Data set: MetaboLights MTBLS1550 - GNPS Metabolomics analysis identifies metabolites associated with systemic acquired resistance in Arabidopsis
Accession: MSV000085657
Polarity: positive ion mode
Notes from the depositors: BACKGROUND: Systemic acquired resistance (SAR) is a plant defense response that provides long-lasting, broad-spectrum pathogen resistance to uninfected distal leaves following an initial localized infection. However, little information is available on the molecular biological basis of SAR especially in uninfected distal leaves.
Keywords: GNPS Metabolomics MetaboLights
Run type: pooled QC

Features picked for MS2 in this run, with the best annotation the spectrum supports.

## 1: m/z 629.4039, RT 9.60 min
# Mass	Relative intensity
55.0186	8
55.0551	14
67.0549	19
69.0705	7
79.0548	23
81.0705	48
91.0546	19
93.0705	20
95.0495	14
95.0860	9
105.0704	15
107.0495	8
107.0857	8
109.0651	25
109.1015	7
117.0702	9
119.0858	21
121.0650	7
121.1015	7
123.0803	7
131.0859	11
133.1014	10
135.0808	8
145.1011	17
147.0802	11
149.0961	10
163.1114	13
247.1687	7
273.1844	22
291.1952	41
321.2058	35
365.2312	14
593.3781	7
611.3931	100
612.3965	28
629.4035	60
Ion formula probably C37H57O8+.
Assigned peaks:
- 629.4035 precursor
- 611.3931 C37H55O7+
- 321.2058 C19H29O4+
- 291.1952 C18H27O3+
- 247.1687 C16H23O2+
- 163.1114 C11H15O+
- 149.0961 C10H13O+
- 147.0802 C10H11O+
- 145.1011 C11H13+
- 135.0808 C9H11O+
- 133.1014 C10H13+
- 131.0859 C10H11+
- 123.0803 C8H11O+
- 121.1015 C9H13+
- 121.0650 C8H9O+
- 119.0858 C9H11+
- 117.0702 C9H9+
- 109.1015 C8H13+
- 109.0651 C7H9O+
- 107.0857 C8H11+
- 107.0495 C7H7O+
- 105.0704 C8H9+
- 95.0860 C7H11+
- 95.0495 C6H7O+
- 93.0705 C7H9+
- 91.0546 C7H7+
- 81.0705 C6H9+
- 79.0548 C6H7+
- 69.0705 C5H9+
- 67.0549 C5H7+
- 55.0551 C4H7+
- 55.0186 C3H3O+

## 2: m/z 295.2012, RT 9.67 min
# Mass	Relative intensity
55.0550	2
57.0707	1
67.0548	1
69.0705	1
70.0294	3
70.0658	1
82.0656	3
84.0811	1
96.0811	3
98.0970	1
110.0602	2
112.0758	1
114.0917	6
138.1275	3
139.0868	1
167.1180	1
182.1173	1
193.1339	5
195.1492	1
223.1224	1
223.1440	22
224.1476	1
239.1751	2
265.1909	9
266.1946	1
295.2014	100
C16H27N2O3+; most likely C16H26N2O3 as [M+H]+. No structure assigned.
Assigned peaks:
- 295.2014 precursor
- 265.1909 C15H25N2O2+
- 239.1751 C13H23N2O2+
- 223.1440 C12H19N2O2+
- 195.1492 C11H19N2O+
- 193.1339 C11H17N2O+
- 182.1173 C10H16NO2+
- 139.0868 C7H11N2O+
- 138.1275 C9H16N+
- 114.0917 C6H12NO+
- 110.0602 C6H8NO+
- 98.0970 C6H12N+
- 96.0811 C6H10N+
- 84.0811 C5H10N+
- 82.0656 C5H8N+
- 70.0294 C3H4NO+
- 69.0705 C5H9+
- 57.0707 C4H9+
- 55.0550 C4H7+

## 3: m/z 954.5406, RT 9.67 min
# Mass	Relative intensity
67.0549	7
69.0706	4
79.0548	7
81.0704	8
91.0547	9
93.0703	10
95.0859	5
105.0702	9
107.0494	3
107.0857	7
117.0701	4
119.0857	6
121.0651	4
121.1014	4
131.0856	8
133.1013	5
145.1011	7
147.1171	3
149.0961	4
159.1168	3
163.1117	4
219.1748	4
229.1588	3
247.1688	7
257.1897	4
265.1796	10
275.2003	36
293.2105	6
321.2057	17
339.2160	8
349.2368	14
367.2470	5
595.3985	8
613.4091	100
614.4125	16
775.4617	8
C49H80NO17+; most likely C49H76O17 as [M+NH4]+. No structure assigned.
Assigned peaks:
- 775.4617 C43H67O12+
- 613.4091 C37H57O7+
- 595.3985 C37H55O6+
- 349.2368 C21H33O4+
- 339.2160 C19H31O5+
- 321.2057 C19H29O4+
- 275.2003 C18H27O2+
- 265.1796 C16H25O3+
- 257.1897 C18H25O+
- 247.1688 C16H23O2+
- 149.0961 C10H13O+
- 145.1011 C11H13+
- 133.1013 C10H13+
- 131.0856 C10H11+
- 121.1014 C9H13+
- 119.0857 C9H11+
- 107.0857 C8H11+
- 105.0702 C8H9+
- 95.0859 C7H11+
- 93.0703 C7H9+
- 91.0547 C7H7+
- 81.0704 C6H9+
- 79.0548 C6H7+
- 67.0549 C5H7+
Structure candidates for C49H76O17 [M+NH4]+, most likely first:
- arabidopside C, CCC=CCC1C(=O)C=CC1CCCCCCCC(=O)OCC(COC1OC(COC2OC(CO)C(O)C(O)C2O)C(O)C(O)C1O)OC(=O)CCCCCC1C=CC(=O)C1CC=CCC: 0.44
- CCC=CCC1C(=O)C=CC1CCCCCCCC(=O)OC(COC(=O)CCCCCC1C=CC(=O)C1CC=CCC)COC1OC(COC2OC(CO)C(O)C(O)C2O)C(O)C(O)C1O: 0.15
- something else: 0.41

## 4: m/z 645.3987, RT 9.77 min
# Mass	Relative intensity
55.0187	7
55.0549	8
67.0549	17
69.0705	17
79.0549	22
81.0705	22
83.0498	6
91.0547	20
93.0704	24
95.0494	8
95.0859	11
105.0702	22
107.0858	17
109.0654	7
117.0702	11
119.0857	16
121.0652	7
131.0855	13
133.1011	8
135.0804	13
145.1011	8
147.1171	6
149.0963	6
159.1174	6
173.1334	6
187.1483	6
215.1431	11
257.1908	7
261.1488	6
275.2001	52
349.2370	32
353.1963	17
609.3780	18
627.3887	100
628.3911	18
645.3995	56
Composition C37H57O9+; not identified further.
Assigned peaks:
- 645.3995 precursor
- 627.3887 C37H55O8+
- 609.3780 C37H53O7+
- 353.1963 C19H29O6+
- 349.2370 C21H33O4+
- 275.2001 C18H27O2+
- 261.1488 C16H21O3+
- 257.1908 C18H25O+
- 215.1431 C15H19O+
- 187.1483 C14H19+
- 173.1334 C13H17+
- 159.1174 C12H15+
- 149.0963 C10H13O+
- 147.1171 C11H15+
- 145.1011 C11H13+
- 135.0804 C9H11O+
- 133.1011 C10H13+
- 131.0855 C10H11+
- 121.0652 C8H9O+
- 119.0857 C9H11+
- 117.0702 C9H9+
- 109.0654 C7H9O+
- 107.0858 C8H11+
- 105.0702 C8H9+
- 95.0859 C7H11+
- 95.0494 C6H7O+
- 93.0704 C7H9+
- 91.0547 C7H7+
- 83.0498 C5H7O+
- 81.0705 C6H9+
- 79.0549 C6H7+
- 69.0705 C5H9+
- 67.0549 C5H7+
- 55.0549 C4H7+
- 55.0187 C3H3O+

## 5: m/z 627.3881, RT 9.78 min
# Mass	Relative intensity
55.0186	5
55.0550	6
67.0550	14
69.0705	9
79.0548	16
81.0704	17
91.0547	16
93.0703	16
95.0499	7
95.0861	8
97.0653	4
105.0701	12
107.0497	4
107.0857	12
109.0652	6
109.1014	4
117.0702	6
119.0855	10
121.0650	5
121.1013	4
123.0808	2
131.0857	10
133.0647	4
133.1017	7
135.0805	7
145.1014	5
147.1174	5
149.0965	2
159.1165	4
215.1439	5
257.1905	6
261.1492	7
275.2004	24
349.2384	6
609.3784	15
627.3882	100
Composition C37H55O8+; not identified further. Another ion of the same compound would help confirm this. May be an in-source fragment of 4.
Assigned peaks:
- 627.3882 precursor
- 609.3784 C37H53O7+
- 349.2384 C21H33O4+
- 275.2004 C18H27O2+
- 261.1492 C16H21O3+
- 257.1905 C18H25O+
- 215.1439 C15H19O+
- 159.1165 C12H15+
- 149.0965 C10H13O+
- 147.1174 C11H15+
- 145.1014 C11H13+
- 135.0805 C9H11O+
- 133.1017 C10H13+
- 133.0647 C9H9O+
- 131.0857 C10H11+
- 123.0808 C8H11O+
- 121.1013 C9H13+
- 121.0650 C8H9O+
- 119.0855 C9H11+
- 117.0702 C9H9+
- 109.1014 C8H13+
- 109.0652 C7H9O+
- 107.0857 C8H11+
- 107.0497 C7H7O+
- 105.0701 C8H9+
- 97.0653 C6H9O+
- 95.0861 C7H11+
- 95.0499 C6H7O+
- 93.0703 C7H9+
- 91.0547 C7H7+
- 81.0704 C6H9+
- 79.0548 C6H7+
- 69.0705 C5H9+
- 67.0550 C5H7+
- 55.0550 C4H7+
- 55.0186 C3H3O+

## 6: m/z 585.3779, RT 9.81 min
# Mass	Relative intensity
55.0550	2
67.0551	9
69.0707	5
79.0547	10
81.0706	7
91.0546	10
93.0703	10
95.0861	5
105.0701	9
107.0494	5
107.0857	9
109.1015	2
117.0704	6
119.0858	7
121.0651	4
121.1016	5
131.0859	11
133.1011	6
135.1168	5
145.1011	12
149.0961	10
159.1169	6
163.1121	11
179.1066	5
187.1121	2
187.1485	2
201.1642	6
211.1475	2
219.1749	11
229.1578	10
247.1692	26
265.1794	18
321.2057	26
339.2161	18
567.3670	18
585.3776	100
Composition C35H53O7+; not identified further.
Assigned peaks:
- 585.3776 precursor
- 567.3670 C35H51O6+
- 339.2161 C19H31O5+
- 321.2057 C19H29O4+
- 265.1794 C16H25O3+
- 247.1692 C16H23O2+
- 219.1749 C15H23O+
- 201.1642 C15H21+
- 187.1485 C14H19+
- 187.1121 C13H15O+
- 179.1066 C11H15O2+
- 163.1121 C11H15O+
- 159.1169 C12H15+
- 149.0961 C10H13O+
- 145.1011 C11H13+
- 135.1168 C10H15+
- 133.1011 C10H13+
- 131.0859 C10H11+
- 121.1016 C9H13+
- 121.0651 C8H9O+
- 119.0858 C9H11+
- 117.0704 C9H9+
- 109.1015 C8H13+
- 107.0857 C8H11+
- 107.0494 C7H7O+
- 105.0701 C8H9+
- 95.0861 C7H11+
- 93.0703 C7H9+
- 91.0546 C7H7+
- 81.0706 C6H9+
- 79.0547 C6H7+
- 69.0707 C5H9+
- 67.0551 C5H7+
- 55.0550 C4H7+

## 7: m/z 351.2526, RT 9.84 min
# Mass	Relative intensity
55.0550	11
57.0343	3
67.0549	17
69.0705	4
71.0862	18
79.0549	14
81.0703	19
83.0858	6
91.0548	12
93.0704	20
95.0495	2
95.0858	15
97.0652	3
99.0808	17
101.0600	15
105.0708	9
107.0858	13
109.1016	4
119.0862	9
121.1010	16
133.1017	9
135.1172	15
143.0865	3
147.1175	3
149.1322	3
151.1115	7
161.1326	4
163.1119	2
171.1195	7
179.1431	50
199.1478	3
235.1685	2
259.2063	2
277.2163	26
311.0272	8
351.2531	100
Composition C21H35O4+; not identified further.
Assigned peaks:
- 351.2531 precursor
- 277.2163 C18H29O2+
- 259.2063 C18H27O+
- 179.1431 C12H19O+
- 163.1119 C11H15O+
- 161.1326 C12H17+
- 151.1115 C10H15O+
- 149.1322 C11H17+
- 147.1175 C11H15+
- 143.0865 C11H11+
- 135.1172 C10H15+
- 133.1017 C10H13+
- 121.1010 C9H13+
- 119.0862 C9H11+
- 109.1016 C8H13+
- 107.0858 C8H11+
- 105.0708 C8H9+
- 101.0600 C5H9O2+
- 99.0808 C6H11O+
- 97.0652 C6H9O+
- 95.0858 C7H11+
- 95.0495 C6H7O+
- 93.0704 C7H9+
- 91.0548 C7H7+
- 83.0858 C6H11+
- 81.0703 C6H9+
- 79.0549 C6H7+
- 71.0862 C5H11+
- 69.0705 C5H9+
- 67.0549 C5H7+
- 57.0343 C3H5O+
- 55.0550 C4H7+

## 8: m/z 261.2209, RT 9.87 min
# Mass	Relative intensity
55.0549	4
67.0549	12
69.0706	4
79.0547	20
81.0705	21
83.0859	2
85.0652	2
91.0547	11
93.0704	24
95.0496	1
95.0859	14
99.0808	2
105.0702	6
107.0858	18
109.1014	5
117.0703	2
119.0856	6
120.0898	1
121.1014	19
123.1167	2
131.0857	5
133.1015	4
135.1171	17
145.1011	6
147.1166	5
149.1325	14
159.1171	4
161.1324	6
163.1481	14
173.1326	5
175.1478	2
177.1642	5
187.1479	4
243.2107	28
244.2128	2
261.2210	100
Composition C18H29O+; not identified further.
Assigned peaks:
- 261.2210 precursor
- 243.2107 C18H27+
- 187.1479 C14H19+
- 177.1642 C13H21+
- 175.1478 C13H19+
- 173.1326 C13H17+
- 163.1481 C12H19+
- 161.1324 C12H17+
- 159.1171 C12H15+
- 149.1325 C11H17+
- 147.1166 C11H15+
- 145.1011 C11H13+
- 135.1171 C10H15+
- 133.1015 C10H13+
- 131.0857 C10H11+
- 123.1167 C9H15+
- 121.1014 C9H13+
- 119.0856 C9H11+
- 117.0703 C9H9+
- 109.1014 C8H13+
- 107.0858 C8H11+
- 105.0702 C8H9+
- 99.0808 C6H11O+
- 95.0859 C7H11+
- 95.0496 C6H7O+
- 93.0704 C7H9+
- 91.0547 C7H7+
- 85.0652 C5H9O+
- 83.0859 C6H11+
- 81.0705 C6H9+
- 79.0547 C6H7+
- 69.0706 C5H9+
- 67.0549 C5H7+
- 55.0549 C4H7+

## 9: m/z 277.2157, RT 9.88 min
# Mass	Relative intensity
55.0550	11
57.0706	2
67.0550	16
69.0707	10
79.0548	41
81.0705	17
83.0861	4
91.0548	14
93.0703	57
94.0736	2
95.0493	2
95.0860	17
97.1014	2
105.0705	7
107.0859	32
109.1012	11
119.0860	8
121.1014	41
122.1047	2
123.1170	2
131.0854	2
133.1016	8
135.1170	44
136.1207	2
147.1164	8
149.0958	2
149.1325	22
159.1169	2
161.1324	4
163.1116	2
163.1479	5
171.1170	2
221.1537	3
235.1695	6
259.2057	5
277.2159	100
Composition C18H29O2+; not identified further.
Assigned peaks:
- 277.2159 precursor
- 259.2057 C18H27O+
- 235.1695 C15H23O2+
- 221.1537 C14H21O2+
- 163.1479 C12H19+
- 161.1324 C12H17+
- 149.1325 C11H17+
- 147.1164 C11H15+
- 135.1170 C10H15+
- 133.1016 C10H13+
- 131.0854 C10H11+
- 121.1014 C9H13+
- 119.0860 C9H11+
- 109.1012 C8H13+
- 107.0859 C8H11+
- 105.0705 C8H9+
- 97.1014 C7H13+
- 95.0860 C7H11+
- 95.0493 C6H7O+
- 93.0703 C7H9+
- 91.0548 C7H7+
- 83.0861 C6H11+
- 81.0705 C6H9+
- 79.0548 C6H7+
- 69.0707 C5H9+
- 67.0550 C5H7+
- 55.0550 C4H7+

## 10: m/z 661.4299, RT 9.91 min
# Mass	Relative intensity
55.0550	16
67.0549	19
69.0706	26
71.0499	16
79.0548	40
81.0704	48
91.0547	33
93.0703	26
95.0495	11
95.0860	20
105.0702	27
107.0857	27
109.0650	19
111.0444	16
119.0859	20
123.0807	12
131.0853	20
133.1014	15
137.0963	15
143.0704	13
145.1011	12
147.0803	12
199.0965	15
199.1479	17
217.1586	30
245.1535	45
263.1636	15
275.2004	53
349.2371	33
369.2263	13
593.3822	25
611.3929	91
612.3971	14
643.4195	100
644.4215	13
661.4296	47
Composition C38H61O9+; not identified further.
Assigned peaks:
- 661.4296 precursor
- 643.4195 C38H59O8+
- 349.2371 C21H33O4+
- 275.2004 C18H27O2+
- 245.1535 C16H21O2+
- 217.1586 C15H21O+
- 199.1479 C15H19+
- 199.0965 C10H15O4+
- 147.0803 C10H11O+
- 145.1011 C11H13+
- 143.0704 C7H11O3+
- 137.0963 C9H13O+
- 133.1014 C10H13+
- 131.0853 C10H11+
- 123.0807 C8H11O+
- 119.0859 C9H11+
- 111.0444 C6H7O2+
- 109.0650 C7H9O+
- 107.0857 C8H11+
- 105.0702 C8H9+
- 95.0860 C7H11+
- 95.0495 C6H7O+
- 93.0703 C7H9+
- 91.0547 C7H7+
- 81.0704 C6H9+
- 79.0548 C6H7+
- 71.0499 C4H7O+
- 69.0706 C5H9+
- 67.0549 C5H7+
- 55.0550 C4H7+
Structure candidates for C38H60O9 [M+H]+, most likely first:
- Saccharolidin A, CCCCCC1OCOC2(C)C=C(C)C=CC(=O)OC(C(C)C(O)C(C)C(=O)C=CC(C)C(C)O)C(OC)C=CC=C(C)CC1C2O: 0.11
- something else: 0.89

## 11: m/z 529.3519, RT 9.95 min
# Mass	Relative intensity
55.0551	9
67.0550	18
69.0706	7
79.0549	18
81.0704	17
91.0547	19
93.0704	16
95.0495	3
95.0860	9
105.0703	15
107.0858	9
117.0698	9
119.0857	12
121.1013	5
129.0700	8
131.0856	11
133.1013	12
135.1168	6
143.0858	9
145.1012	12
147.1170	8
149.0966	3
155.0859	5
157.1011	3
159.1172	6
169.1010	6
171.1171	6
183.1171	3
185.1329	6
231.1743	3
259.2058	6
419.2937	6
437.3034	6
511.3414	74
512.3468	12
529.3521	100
Composition C32H49O6+; not identified further.
Assigned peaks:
- 529.3521 precursor
- 511.3414 C32H47O5+
- 259.2058 C18H27O+
- 231.1743 C16H23O+
- 185.1329 C14H17+
- 171.1171 C13H15+
- 169.1010 C13H13+
- 159.1172 C12H15+
- 157.1011 C12H13+
- 155.0859 C12H11+
- 149.0966 C10H13O+
- 147.1170 C11H15+
- 145.1012 C11H13+
- 143.0858 C11H11+
- 135.1168 C10H15+
- 133.1013 C10H13+
- 131.0856 C10H11+
- 129.0700 C10H9+
- 121.1013 C9H13+
- 119.0857 C9H11+
- 117.0698 C9H9+
- 107.0858 C8H11+
- 105.0703 C8H9+
- 95.0860 C7H11+
- 95.0495 C6H7O+
- 93.0704 C7H9+
- 91.0547 C7H7+
- 81.0704 C6H9+
- 79.0549 C6H7+
- 69.0706 C5H9+
- 67.0550 C5H7+
- 55.0551 C4H7+

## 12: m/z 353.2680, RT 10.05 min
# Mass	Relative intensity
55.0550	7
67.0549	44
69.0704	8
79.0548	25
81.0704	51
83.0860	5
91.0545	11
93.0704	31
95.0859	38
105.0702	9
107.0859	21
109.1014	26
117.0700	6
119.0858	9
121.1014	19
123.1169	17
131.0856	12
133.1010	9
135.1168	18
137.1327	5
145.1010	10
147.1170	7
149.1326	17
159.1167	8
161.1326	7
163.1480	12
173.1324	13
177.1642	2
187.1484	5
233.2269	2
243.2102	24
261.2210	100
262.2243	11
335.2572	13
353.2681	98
Composition C21H37O4+; not identified further.
Assigned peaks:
- 353.2681 precursor
- 261.2210 C18H29O+
- 243.2102 C18H27+
- 187.1484 C14H19+
- 173.1324 C13H17+
- 163.1480 C12H19+
- 161.1326 C12H17+
- 159.1167 C12H15+
- 149.1326 C11H17+
- 147.1170 C11H15+
- 145.1010 C11H13+
- 137.1327 C10H17+
- 135.1168 C10H15+
- 133.1010 C10H13+
- 131.0856 C10H11+
- 123.1169 C9H15+
- 121.1014 C9H13+
- 119.0858 C9H11+
- 117.0700 C9H9+
- 109.1014 C8H13+
- 107.0859 C8H11+
- 105.0702 C8H9+
- 95.0859 C7H11+
- 93.0704 C7H9+
- 91.0545 C7H7+
- 83.0860 C6H11+
- 81.0704 C6H9+
- 79.0548 C6H7+
- 69.0704 C5H9+
- 67.0549 C5H7+
- 55.0550 C4H7+

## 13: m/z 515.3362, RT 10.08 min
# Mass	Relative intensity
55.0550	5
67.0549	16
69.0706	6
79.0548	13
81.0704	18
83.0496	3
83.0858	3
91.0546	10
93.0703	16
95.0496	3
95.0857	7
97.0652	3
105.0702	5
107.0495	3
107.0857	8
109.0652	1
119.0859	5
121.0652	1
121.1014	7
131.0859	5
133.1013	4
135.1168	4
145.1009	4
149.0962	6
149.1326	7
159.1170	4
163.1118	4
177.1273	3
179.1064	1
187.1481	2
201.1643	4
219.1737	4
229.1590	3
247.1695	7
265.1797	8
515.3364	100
Ion formula probably C31H47O6+.
Assigned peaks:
- 515.3364 precursor
- 265.1797 C16H25O3+
- 247.1695 C16H23O2+
- 229.1590 C16H21O+
- 201.1643 C15H21+
- 187.1481 C14H19+
- 179.1064 C11H15O2+
- 177.1273 C12H17O+
- 163.1118 C11H15O+
- 159.1170 C12H15+
- 149.1326 C11H17+
- 149.0962 C10H13O+
- 145.1009 C11H13+
- 135.1168 C10H15+
- 133.1013 C10H13+
- 131.0859 C10H11+
- 121.1014 C9H13+
- 121.0652 C8H9O+
- 119.0859 C9H11+
- 109.0652 C7H9O+
- 107.0857 C8H11+
- 107.0495 C7H7O+
- 105.0702 C8H9+
- 97.0652 C6H9O+
- 95.0857 C7H11+
- 95.0496 C6H7O+
- 93.0703 C7H9+
- 91.0546 C7H7+
- 83.0858 C6H11+
- 83.0496 C5H7O+
- 81.0704 C6H9+
- 79.0548 C6H7+
- 69.0706 C5H9+
- 67.0549 C5H7+
- 55.0550 C4H7+

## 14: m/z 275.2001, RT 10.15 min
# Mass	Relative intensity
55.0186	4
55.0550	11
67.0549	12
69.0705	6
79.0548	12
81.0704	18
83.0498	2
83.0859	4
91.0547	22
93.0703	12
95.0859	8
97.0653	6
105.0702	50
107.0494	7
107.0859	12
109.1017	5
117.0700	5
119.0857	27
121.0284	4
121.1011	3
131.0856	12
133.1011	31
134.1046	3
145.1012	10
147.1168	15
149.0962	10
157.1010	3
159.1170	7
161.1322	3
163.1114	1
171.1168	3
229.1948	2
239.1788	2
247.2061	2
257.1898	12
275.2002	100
Composition C18H27O2+; not identified further.
Assigned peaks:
- 275.2002 precursor
- 257.1898 C18H25O+
- 171.1168 C13H15+
- 161.1322 C12H17+
- 159.1170 C12H15+
- 157.1010 C12H13+
- 149.0962 C10H13O+
- 147.1168 C11H15+
- 145.1012 C11H13+
- 133.1011 C10H13+
- 131.0856 C10H11+
- 121.1011 C9H13+
- 121.0284 C7H5O2+
- 119.0857 C9H11+
- 117.0700 C9H9+
- 109.1017 C8H13+
- 107.0859 C8H11+
- 107.0494 C7H7O+
- 105.0702 C8H9+
- 97.0653 C6H9O+
- 95.0859 C7H11+
- 93.0703 C7H9+
- 91.0547 C7H7+
- 83.0859 C6H11+
- 81.0704 C6H9+
- 79.0548 C6H7+
- 69.0705 C5H9+
- 67.0549 C5H7+
- 55.0550 C4H7+
- 55.0186 C3H3O+

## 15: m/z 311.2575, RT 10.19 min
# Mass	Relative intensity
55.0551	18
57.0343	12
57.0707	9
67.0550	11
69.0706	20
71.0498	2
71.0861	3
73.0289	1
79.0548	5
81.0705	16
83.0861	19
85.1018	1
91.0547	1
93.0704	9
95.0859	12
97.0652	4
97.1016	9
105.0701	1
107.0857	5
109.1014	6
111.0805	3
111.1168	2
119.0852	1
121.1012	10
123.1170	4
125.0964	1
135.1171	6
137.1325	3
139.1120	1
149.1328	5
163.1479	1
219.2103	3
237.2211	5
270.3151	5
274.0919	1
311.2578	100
Composition C19H35O3+; not identified further. Class: Glycerolipids.
Assigned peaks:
- 311.2578 precursor
- 237.2211 C16H29O+
- 219.2103 C16H27+
- 163.1479 C12H19+
- 149.1328 C11H17+
- 139.1120 C9H15O+
- 137.1325 C10H17+
- 135.1171 C10H15+
- 125.0964 C8H13O+
- 123.1170 C9H15+
- 121.1012 C9H13+
- 119.0852 C9H11+
- 111.1168 C8H15+
- 111.0805 C7H11O+
- 109.1014 C8H13+
- 107.0857 C8H11+
- 105.0701 C8H9+
- 97.1016 C7H13+
- 97.0652 C6H9O+
- 95.0859 C7H11+
- 93.0704 C7H9+
- 91.0547 C7H7+
- 85.1018 C6H13+
- 83.0861 C6H11+
- 81.0705 C6H9+
- 79.0548 C6H7+
- 73.0289 C3H5O2+
- 71.0861 C5H11+
- 71.0498 C4H7O+
- 69.0706 C5H9+
- 67.0550 C5H7+
- 57.0707 C4H9+
- 57.0343 C3H5O+
- 55.0551 C4H7+

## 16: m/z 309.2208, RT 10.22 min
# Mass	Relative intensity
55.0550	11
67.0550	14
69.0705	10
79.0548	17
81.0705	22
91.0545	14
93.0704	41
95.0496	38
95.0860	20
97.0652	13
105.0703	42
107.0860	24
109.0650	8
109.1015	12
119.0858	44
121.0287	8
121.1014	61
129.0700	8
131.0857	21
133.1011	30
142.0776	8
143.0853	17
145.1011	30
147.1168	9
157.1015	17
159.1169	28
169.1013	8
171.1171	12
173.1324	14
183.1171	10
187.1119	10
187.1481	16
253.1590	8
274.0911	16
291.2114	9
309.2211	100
Composition C22H29O+; not identified further.
Assigned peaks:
- 309.2211 precursor
- 291.2114 C22H27+
- 253.1590 C18H21O+
- 187.1481 C14H19+
- 187.1119 C13H15O+
- 183.1171 C14H15+
- 173.1324 C13H17+
- 171.1171 C13H15+
- 169.1013 C13H13+
- 159.1169 C12H15+
- 157.1015 C12H13+
- 147.1168 C11H15+
- 145.1011 C11H13+
- 143.0853 C11H11+
- 142.0776 C11H10+•
- 133.1011 C10H13+
- 131.0857 C10H11+
- 129.0700 C10H9+
- 121.1014 C9H13+
- 119.0858 C9H11+
- 109.1015 C8H13+
- 109.0650 C7H9O+
- 107.0860 C8H11+
- 105.0703 C8H9+
- 97.0652 C6H9O+
- 95.0860 C7H11+
- 95.0496 C6H7O+
- 93.0704 C7H9+
- 91.0545 C7H7+
- 81.0705 C6H9+
- 79.0548 C6H7+
- 69.0705 C5H9+
- 67.0550 C5H7+
- 55.0550 C4H7+

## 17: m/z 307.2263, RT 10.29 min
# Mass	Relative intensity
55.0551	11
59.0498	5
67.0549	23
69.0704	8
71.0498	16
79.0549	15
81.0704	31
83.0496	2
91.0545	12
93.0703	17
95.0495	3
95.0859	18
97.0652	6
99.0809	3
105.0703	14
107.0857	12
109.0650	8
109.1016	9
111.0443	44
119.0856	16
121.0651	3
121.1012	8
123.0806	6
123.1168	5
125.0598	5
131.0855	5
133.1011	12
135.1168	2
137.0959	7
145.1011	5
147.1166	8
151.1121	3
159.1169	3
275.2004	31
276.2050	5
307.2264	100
Composition C19H31O3+; not identified further.
Assigned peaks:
- 307.2264 precursor
- 275.2004 C18H27O2+
- 159.1169 C12H15+
- 151.1121 C10H15O+
- 147.1166 C11H15+
- 145.1011 C11H13+
- 137.0959 C9H13O+
- 135.1168 C10H15+
- 133.1011 C10H13+
- 131.0855 C10H11+
- 125.0598 C7H9O2+
- 123.1168 C9H15+
- 123.0806 C8H11O+
- 121.1012 C9H13+
- 121.0651 C8H9O+
- 119.0856 C9H11+
- 111.0443 C6H7O2+
- 109.1016 C8H13+
- 109.0650 C7H9O+
- 107.0857 C8H11+
- 105.0703 C8H9+
- 99.0809 C6H11O+
- 97.0652 C6H9O+
- 95.0859 C7H11+
- 95.0495 C6H7O+
- 93.0703 C7H9+
- 91.0545 C7H7+
- 83.0496 C5H7O+
- 81.0704 C6H9+
- 79.0549 C6H7+
- 71.0498 C4H7O+
- 69.0704 C5H9+
- 67.0549 C5H7+
- 59.0498 C3H7O+
- 55.0551 C4H7+
Structure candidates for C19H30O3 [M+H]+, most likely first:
- CCC=CCC1C(=O)C=CC1CCCCCCCC(=O)OC: 0.10
- something else: 0.90

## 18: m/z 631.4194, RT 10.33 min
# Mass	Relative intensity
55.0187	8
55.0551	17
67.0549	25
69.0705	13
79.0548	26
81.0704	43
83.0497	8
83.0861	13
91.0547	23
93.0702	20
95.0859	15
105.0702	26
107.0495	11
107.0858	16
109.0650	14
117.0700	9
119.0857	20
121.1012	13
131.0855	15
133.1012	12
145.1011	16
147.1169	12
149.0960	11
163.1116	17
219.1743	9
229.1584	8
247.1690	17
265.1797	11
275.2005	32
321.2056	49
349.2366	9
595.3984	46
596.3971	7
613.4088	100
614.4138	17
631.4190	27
Ion formula probably C37H59O8+.
Assigned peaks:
- 631.4190 precursor
- 613.4088 C37H57O7+
- 595.3984 C37H55O6+
- 321.2056 C19H29O4+
- 275.2005 C18H27O2+
- 265.1797 C16H25O3+
- 247.1690 C16H23O2+
- 229.1584 C16H21O+
- 219.1743 C15H23O+
- 163.1116 C11H15O+
- 149.0960 C10H13O+
- 147.1169 C11H15+
- 145.1011 C11H13+
- 133.1012 C10H13+
- 131.0855 C10H11+
- 121.1012 C9H13+
- 119.0857 C9H11+
- 117.0700 C9H9+
- 109.0650 C7H9O+
- 107.0858 C8H11+
- 107.0495 C7H7O+
- 105.0702 C8H9+
- 95.0859 C7H11+
- 93.0702 C7H9+
- 91.0547 C7H7+
- 83.0861 C6H11+
- 83.0497 C5H7O+
- 81.0704 C6H9+
- 79.0548 C6H7+
- 69.0705 C5H9+
- 67.0549 C5H7+
- 55.0551 C4H7+
- 55.0187 C3H3O+
